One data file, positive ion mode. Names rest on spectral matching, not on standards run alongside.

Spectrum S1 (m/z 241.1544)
70.0652:38[C4H8N+ (loss of C8H13NO3)] 72.0807:75[C4H10N+ (loss of C8H11NO3)] 82.0649:100[C5H8N+ (loss of C7H13NO3)] 86.0964:42[C5H12N+ (loss of C7H9NO3)] 102.9217:24
Ion formula C12H21N2O3+; adduct and structure open. Likely class: Carboxylic acids and derivatives. Confidence 1.00. RT 1126 s. Collision energy 50.

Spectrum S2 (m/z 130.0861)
56.0495:6[C3H6N+ (loss of C3H6O2)] 84.0443:39[C4H6NO+ (loss of C2H6O)] 84.0806:100[C5H10N+ (loss of CH2O2)] 130.0861:26[precursor]
Ion formula C6H12NO2+; adduct and structure open. Likely class: Carboxylic acids and derivatives. Confidence 1.00. RT 1126 s. Collision energy 50.

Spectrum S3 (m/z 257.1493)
62.9590:6 70.0650:30[C4H8N+ (loss of C8H13NO4)] 84.0809:7[C5H10N+ (loss of C7H11NO4)] 98.0598:46[C5H8NO+ (loss of C7H13NO3)] 98.0963:100[C6H12N+ (loss of C6H9NO4)] 148.1222:7
Ion formula C12H21N2O4+; adduct and structure open. Likely class: Carboxylic acids and derivatives. Confidence 0.99. RT 1126 s. Collision energy 50.

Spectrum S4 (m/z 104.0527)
56.0494:100[C3H6N+ (loss of CH4S)] 57.0335:6 58.0651:12[C3H8N+ (loss of CH2S)] 61.0105:67[C2H5S+ (loss of C2H5N)] 69.0337:7 74.0595:5 87.0440:8 93.9097:5
Ion formula C4H10NS+; adduct and structure open. May be an in-source fragment. Confidence 1.00. RT 1126 s. Collision energy 50.

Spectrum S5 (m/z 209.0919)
70.0651:100[C4H8N+ (loss of C6H5NO3)] 84.0443:76[C4H6NO+ (loss of C6H7NO2)] 119.9584:20 140.1575:18 181.0972:26[C9H13N2O2+ (loss of CO)] 183.1706:19
Ion formula C10H13N2O3+; adduct and structure open. Likely class: Carboxylic acids and derivatives. Confidence 1.00. RT 1126 s. Collision energy 50.
Structure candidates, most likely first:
  1,7-diazatricyclo[7.3.0.03,7]dodecane-2,6,8-trione, O=C1C2CCC(=O)N2C(=O)C2CCCN12 as [M+H]+ (0.21)
  Cyclo(Pro-Glu), O=C(O)CCC1NC(=O)C2CCCN2C1=O as [M+H-H2O]+ (0.10)
  PyroGlu-Pro, O=C1CCC(C(=O)N2CCCC2C(=O)O)N1 as [M+H-H2O]+ (0.06)
  something else (0.63)

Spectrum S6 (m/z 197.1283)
52.0711:22 70.0650:100[C4H8N+ (loss of C6H9NO2)] 72.0806:44[C4H10N+ (loss of C6H7NO2)] 95.0552:26 98.0600:56[C5H8NO+ (loss of C5H9NO)] 122.9212:24 184.9009:25 197.1285:45[precursor]
Ion formula C10H17N2O2+; adduct and structure open. Confidence 0.97. RT 1126 s. Collision energy 50.
Structure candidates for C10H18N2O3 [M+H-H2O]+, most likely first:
  Valylproline, CC(C)C(N)C(=O)N1CCCC1C(=O)O (0.13)
  something else (0.87)

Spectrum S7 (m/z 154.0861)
42.0046:26 103.0700:29 108.0808:69[C7H10N+ (loss of CH2O2)] 136.0754:38[C8H10NO+ (loss of H2O)] 154.0863:100[precursor]
Ion formula C8H12NO2+; adduct and structure open. Confidence 0.99. RT 1127 s. Collision energy 50.
Structure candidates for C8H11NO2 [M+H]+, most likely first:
  2-methyl-3-(2-oxopyrrolidin-3-ylidene)propanal, CC(C=O)C=C1CCNC1=O (0.15)
  something else (0.85)

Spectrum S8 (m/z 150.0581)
56.0494:100[C3H6N+ (loss of C2H6O2S)] 61.0105:73[C2H5S+ (loss of C3H7NO2)] 74.0235:9[C2H4NO2+ (loss of C3H8S)] 84.0445:5[C4H6NO+ (loss of CH6OS)] 87.0263:14[C4H7S+ (loss of CH5NO2)] 102.0551:11[C4H8NO2+ (loss of CH4S)] 104.0528:41[C4H10NS+ (loss of CH2O2)] 133.0314:28[C5H9O2S+ (loss of NH3)]
Methionine, C5H11NO2S, [M+H]+, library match (level 2). SMILES CSCCC(N)C(=O)O. (Carboxylic acids and derivatives). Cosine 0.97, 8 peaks. RT 1127 s. Collision energy 50.

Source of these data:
Species: Escherichia coli
Acquired on: Thermo Orbitrap Exploris 240
Strain: clinical isolate
Time: 0 h
Dose: 4x MIC
Material: culture supernatant
Data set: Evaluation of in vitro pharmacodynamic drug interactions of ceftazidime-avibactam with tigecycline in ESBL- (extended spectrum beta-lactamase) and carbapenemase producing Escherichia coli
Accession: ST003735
